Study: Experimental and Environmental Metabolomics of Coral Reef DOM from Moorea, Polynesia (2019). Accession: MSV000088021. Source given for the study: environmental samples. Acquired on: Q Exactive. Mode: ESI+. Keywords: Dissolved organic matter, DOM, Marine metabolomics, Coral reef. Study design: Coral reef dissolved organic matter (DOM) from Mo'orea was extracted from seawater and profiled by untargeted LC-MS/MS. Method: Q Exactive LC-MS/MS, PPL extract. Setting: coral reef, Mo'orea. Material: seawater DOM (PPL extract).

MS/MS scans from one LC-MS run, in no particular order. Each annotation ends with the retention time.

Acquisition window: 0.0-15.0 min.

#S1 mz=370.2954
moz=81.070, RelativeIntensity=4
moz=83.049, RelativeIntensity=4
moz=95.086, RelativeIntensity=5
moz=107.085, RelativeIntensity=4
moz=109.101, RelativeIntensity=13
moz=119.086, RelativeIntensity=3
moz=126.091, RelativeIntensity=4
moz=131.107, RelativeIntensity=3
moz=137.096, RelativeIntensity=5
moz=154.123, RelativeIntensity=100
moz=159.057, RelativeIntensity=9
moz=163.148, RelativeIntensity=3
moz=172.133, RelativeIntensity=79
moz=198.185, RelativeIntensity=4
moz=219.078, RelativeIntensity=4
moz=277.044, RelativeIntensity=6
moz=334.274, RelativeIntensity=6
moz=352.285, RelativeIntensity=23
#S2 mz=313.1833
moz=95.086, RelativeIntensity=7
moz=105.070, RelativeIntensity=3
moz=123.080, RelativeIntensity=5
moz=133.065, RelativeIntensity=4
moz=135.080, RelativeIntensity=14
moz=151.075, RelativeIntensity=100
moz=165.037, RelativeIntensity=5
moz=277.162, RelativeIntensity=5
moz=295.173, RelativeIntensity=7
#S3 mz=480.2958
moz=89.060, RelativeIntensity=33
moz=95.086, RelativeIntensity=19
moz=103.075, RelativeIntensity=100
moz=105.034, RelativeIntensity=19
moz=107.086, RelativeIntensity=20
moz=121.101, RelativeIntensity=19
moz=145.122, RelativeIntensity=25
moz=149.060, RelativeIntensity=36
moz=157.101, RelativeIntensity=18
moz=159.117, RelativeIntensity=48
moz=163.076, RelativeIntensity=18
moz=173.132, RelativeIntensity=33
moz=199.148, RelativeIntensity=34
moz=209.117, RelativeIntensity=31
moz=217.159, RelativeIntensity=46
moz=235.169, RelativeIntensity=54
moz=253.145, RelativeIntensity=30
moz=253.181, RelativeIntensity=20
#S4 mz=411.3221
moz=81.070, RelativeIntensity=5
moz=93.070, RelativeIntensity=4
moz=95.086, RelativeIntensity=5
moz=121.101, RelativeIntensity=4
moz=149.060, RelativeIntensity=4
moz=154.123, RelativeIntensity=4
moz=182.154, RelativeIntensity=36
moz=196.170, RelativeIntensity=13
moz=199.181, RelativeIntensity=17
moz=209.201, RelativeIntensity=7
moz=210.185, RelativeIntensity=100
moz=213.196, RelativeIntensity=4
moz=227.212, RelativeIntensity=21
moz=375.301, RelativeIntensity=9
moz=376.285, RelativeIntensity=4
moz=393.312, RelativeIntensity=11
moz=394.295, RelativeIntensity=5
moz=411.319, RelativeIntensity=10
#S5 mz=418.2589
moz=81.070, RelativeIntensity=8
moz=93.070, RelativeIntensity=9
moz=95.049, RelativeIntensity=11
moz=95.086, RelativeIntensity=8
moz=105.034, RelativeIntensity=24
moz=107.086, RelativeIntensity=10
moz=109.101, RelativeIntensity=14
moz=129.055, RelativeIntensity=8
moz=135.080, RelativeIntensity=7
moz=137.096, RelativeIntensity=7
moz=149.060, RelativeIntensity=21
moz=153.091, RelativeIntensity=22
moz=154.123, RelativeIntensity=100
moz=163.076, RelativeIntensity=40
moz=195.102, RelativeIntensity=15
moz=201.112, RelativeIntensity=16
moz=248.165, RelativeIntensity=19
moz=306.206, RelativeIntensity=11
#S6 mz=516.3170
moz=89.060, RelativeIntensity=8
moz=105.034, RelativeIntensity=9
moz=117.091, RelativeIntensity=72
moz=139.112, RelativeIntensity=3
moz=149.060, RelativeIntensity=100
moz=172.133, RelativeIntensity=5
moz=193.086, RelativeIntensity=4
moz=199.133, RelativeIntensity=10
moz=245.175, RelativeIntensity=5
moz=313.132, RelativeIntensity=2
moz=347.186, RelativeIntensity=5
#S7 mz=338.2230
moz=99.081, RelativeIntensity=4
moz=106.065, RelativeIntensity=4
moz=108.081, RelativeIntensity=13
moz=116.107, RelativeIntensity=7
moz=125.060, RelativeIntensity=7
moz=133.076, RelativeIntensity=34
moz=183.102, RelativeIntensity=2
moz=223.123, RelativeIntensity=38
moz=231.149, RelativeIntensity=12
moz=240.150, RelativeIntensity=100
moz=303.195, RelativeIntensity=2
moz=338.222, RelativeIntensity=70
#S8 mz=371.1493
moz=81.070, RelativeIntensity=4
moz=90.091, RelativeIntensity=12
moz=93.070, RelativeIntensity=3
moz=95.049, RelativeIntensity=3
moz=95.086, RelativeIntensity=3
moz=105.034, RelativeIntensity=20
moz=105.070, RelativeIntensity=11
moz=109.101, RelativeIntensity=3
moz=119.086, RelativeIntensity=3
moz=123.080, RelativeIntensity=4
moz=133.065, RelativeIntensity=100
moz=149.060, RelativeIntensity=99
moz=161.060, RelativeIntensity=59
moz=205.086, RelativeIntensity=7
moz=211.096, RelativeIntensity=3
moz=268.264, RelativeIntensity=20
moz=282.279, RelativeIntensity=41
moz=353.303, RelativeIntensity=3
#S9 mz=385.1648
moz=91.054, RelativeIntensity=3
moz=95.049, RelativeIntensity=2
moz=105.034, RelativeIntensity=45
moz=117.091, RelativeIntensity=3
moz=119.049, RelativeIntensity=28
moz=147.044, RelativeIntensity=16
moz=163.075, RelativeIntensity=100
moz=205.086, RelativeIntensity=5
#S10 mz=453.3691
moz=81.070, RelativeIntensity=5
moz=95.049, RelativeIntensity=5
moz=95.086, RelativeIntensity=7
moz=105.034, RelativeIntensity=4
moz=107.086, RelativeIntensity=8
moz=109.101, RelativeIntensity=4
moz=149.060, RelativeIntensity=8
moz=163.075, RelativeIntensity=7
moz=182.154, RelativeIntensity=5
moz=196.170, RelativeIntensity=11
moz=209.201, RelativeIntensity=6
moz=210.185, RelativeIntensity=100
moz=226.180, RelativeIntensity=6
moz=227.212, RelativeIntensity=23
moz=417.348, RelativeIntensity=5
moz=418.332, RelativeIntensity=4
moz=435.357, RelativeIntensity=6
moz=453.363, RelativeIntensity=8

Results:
S1 (370.2954): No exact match. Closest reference: 3-hydroxylauroyl GABA, CCCCCCCCCC(O)CC(=O)NCCCC(=O)O ([M+H]+ 302.2326), shifted by +68.0626 (+C5H8). Ion C21H40NO4+, neutral C21H39NO4. Treat the relationship as a lead only. Observed at 9.2 min.
Assigned peaks: 81.070: C6H9+; 95.086: C7H11+; 107.085: C8H11+; 137.096: C9H13O+; 154.123: C9H16NO+; 163.148: C12H19+; 172.133: C9H18NO2+; 334.274: C21H36NO2+ loss of 2 H2O; 352.285: C21H38NO3+ loss of H2O
S2 (313.1833): Best ion formula, uncertain: C17H29O3S+. Confidence 0.55. Observed at 9.4 min.
Assigned peaks: 95.086: C7H11+; 123.080: C8H11O+; 135.080: C9H11O+; 151.075: C9H11O2+; 165.037: C9H9OS+; 277.162: C17H25OS+ loss of 2 H2O; 295.173: C17H27O2S+ loss of H2O
S3 (480.2958): Ion C26H42NO7+, likely [M+NH4]+ of C26H38O7; structure open. Class: Prenol lipids. Confidence 0.93. Observed at 9.8 min.
Assigned peaks: 95.086: C7H11+; 103.075: C5H11O2+; 105.034: C7H5O+; 107.086: C8H11+; 121.101: C9H13+; 145.122: C8H17O2+; 149.060: C9H9O2+; 157.101: C12H13+; 159.117: C12H15+; 163.076: C10H11O2+; 173.132: C13H17+; 199.148: C15H19+; 209.117: C12H17O3+; 217.159: C15H21O+; 235.169: C15H23O2+
S4 (411.3221): The ion is C23H43N2O4+. Confidence 0.95. Observed at 9.1 min.
Assigned peaks: 81.070: C6H9+; 95.086: C7H11+; 121.101: C9H13+; 154.123: C9H16NO+; 182.154: C11H20NO+; 196.170: C12H22NO+; 199.181: C11H23N2O+; 209.201: C13H25N2+; 210.185: C13H24NO+; 227.212: C13H27N2O+; 375.301: C23H39N2O2+ loss of 2 H2O; 393.312: C23H41N2O3+ loss of H2O; 394.295: C23H40NO4+ loss of NH3; 411.319: C23H43N2O4+ (precursor)
S5 (418.2589): The ion is C24H36NO5+. Confidence 0.95. Observed at 9.9 min.
Assigned peaks: 81.070: C6H9+; 93.070: C7H9+; 95.049: C6H7O+; 95.086: C7H11+; 105.034: C7H5O+; 107.086: C8H11+; 109.101: C8H13+; 129.055: C6H9O3+; 135.080: C9H11O+; 137.096: C9H13O+; 149.060: C9H9O2+; 153.091: C9H13O2+; 154.123: C9H16NO+; 163.076: C10H11O2+; 195.102: C11H15O3+; 201.112: C10H17O4+; 248.165: C15H22NO2+; 306.206: C18H28NO3+
S6 (516.3170): Ion C26H46NO9+, likely [M+NH4]+ of C26H42O9; structure open. Confidence 0.95. Observed at 9.8 min.
Assigned peaks: 89.060: C4H9O2+; 105.034: C7H5O+; 117.091: C6H13O2+; 149.060: C9H9O2+; 172.133: C9H18NO2+; 199.133: C11H19O3+; 245.175: C13H25O4+
S7 (338.2230): Ion C21H28N3O+, likely [M+H]+ of C21H27N3O; structure open. Confidence 0.95. Observed at 8.6 min.
Possible structures for C21H27N3O [M+H]+ (probability): CCCCCC(=O)NC(=Nc1ccc(C)cc1)Nc1ccc(C)cc1 (in silico), p=0.15; something else, p=0.85
Assigned peaks: 99.081: C6H11O+; 106.065: C7H8N+; 108.081: C7H10N+; 116.107: C6H14NO+; 133.076: C8H9N2+; 223.123: C15H15N2+; 231.149: C14H19N2O+; 240.150: C15H18N3+ loss of C6H10O; 338.222: C21H28N3O+ (precursor)
S8 (371.1493): The ion is C21H23O6+. Observed at 9.9 min.
Assigned peaks: 105.034: C7H5O+; 105.070: C8H9+; 123.080: C8H11O+; 133.065: C9H9O+; 149.060: C9H9O2+; 161.060: C10H9O2+; 205.086: C12H13O3+
S9 (385.1648): The ion is C22H25O6+. Confidence 0.96. Observed at 10.2 min.
Assigned peaks: 105.034: C7H5O+; 119.049: C8H7O+; 147.044: C9H7O2+; 163.075: C10H11O2+; 205.086: C12H13O3+
S10 (453.3691): Best ion formula, uncertain: C26H49N2O4+. Observed at 9.9 min.
Assigned peaks: 81.070: C6H9+; 95.049: C6H7O+; 95.086: C7H11+; 105.034: C7H5O+; 107.086: C8H11+; 109.101: C8H13+; 149.060: C9H9O2+; 163.075: C10H11O2+; 182.154: C11H20NO+; 196.170: C12H22NO+; 209.201: C13H25N2+; 210.185: C13H24NO+; 226.180: C13H24NO2+; 227.212: C13H27N2O+; 417.348: C26H45N2O2+ loss of 2 H2O; 418.332: C26H44NO3+ loss of H2O + NH3
